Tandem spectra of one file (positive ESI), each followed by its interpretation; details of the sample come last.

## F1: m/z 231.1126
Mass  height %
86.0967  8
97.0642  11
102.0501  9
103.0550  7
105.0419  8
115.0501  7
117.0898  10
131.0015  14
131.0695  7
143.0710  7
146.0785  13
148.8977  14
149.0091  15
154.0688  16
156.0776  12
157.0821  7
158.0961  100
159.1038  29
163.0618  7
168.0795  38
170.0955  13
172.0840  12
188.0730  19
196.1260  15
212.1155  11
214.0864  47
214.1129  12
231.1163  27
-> Ion formula C13H15N2O2+; adduct and structure open. Estimated probability 1.00. Retention time: 1.6 min.
Structure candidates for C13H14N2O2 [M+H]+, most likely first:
- 0.14 Tetrahydroharman-3-carboxylic acid, CC1NC(C(=O)O)Cc2c1[nH]c1ccccc21
- 0.86 other
Peak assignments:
- 214.0864 = C13H12NO2+ (loss of NH3)
- 170.0955 = C12H12N+ (loss of CH3NO2)
- 168.0795 = C12H10N+ (loss of CH5NO2)
- 159.1038 = C11H13N+•
- 158.0961 = C11H12N+ (loss of C2H3NO2)
- 115.0501 = C4H7N2O2+
- 103.0550 = C8H7+
- 97.0642 = C6H9O+

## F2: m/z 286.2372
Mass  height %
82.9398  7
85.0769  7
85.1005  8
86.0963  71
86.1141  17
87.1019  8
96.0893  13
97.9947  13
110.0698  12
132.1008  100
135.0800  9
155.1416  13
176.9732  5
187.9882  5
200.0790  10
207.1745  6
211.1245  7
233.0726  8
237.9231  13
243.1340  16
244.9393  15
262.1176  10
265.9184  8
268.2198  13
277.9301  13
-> C16H32NO3+; most likely C16H31NO3 as [M+H]+. No structure assigned. Likely class: Carboxylic acids and derivatives. Estimated probability 0.98. Retention time: 4.4 min.
Structure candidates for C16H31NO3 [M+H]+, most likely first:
- 0.30 Leu-C10:0, CCCCCCCCCC(=O)NC(CC(C)C)C(=O)O
- 0.13 2-(decanoylamino)hexanoic acid, CCCCCCCCCC(=O)NC(CCCC)C(=O)O
- 0.05 2-(decanoylamino)-3-methylpentanoic acid, CCCCCCCCCC(=O)NC(C(=O)O)C(C)CC (in silico)
- 0.52 other
Peak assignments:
- 207.1745 = C14H23O+ (loss of C2H9NO2)
- 155.1416 = C10H19O+
- 135.0800 = C9H11O+
- 132.1008 = C6H14NO2+
- 86.0963 = C5H12N+
- 85.1005 = C6H13+

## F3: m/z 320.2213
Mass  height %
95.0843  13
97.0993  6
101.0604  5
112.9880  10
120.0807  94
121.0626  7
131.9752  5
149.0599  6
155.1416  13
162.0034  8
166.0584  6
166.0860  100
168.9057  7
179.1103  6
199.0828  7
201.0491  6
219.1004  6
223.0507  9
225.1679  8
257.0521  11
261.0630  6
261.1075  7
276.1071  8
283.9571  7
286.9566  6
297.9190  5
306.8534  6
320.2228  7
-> C19H30NO3+; most likely C19H29NO3 as [M+H]+. No structure assigned. Likely class: Carboxylic acids and derivatives. Estimated probability 0.96. Retention time: 4.5 min.
Structure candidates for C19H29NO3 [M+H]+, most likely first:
- 0.09 Phe-C10:0, CCCCCCCCCC(=O)NC(Cc1ccccc1)C(=O)O
- 0.08 2-(3,7-dimethyloctanoylamino)-3-phenylpropanoic acid, CC(C)CCCC(C)CC(=O)NC(Cc1ccccc1)C(=O)O
- 0.83 other
Peak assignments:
- 320.2228 = precursor
- 219.1004 = C13H15O3+
- 166.0860 = C9H12NO2+
- 155.1416 = C10H19O+
- 149.0599 = C9H9O2+
- 120.0807 = C8H10N+
- 101.0604 = C5H9O2+
- 95.0843 = C7H11+

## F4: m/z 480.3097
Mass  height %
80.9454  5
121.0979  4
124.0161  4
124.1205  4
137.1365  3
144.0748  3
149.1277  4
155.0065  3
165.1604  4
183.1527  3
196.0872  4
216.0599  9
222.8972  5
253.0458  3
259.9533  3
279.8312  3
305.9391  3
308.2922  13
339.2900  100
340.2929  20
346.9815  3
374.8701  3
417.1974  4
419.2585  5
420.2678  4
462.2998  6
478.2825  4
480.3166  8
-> lysophosphatidylethanolamine; LPE 18:1; C23H46NO7P; [M+H]+. Double-bond position and branching are not determined. Retention time: 4.9 min.
Peak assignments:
- 462.2998 = C23H45NO6P+ (loss of H2O)
- 339.2900 = C21H39O3+
- 308.2922 = C20H38NO+

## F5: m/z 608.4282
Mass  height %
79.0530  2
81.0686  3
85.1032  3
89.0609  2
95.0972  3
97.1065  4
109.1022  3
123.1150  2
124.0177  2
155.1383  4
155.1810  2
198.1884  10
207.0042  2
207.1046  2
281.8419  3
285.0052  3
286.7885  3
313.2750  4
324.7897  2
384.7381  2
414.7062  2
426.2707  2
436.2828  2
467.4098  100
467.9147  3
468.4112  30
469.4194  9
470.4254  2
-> Fragments are those of a phosphatidylethanolamine. Mass fits PE 26:0, C31H62NO8P, as [M+H]+. Retention time: 7.7 min.
Peak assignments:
- 467.4098 = C29H55O4+

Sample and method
Study organism: Homo sapiens
MS platform: maXis
Material: culture supernatant
Method: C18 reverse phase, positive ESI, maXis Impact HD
Extract: SPE, 100% methanol elution
Medium: tryptic soy broth
Setting: anaerobic
Strain: Fusobacterium nucleatum subsp. animalis F0419
Title: HMP cultures full set
Repository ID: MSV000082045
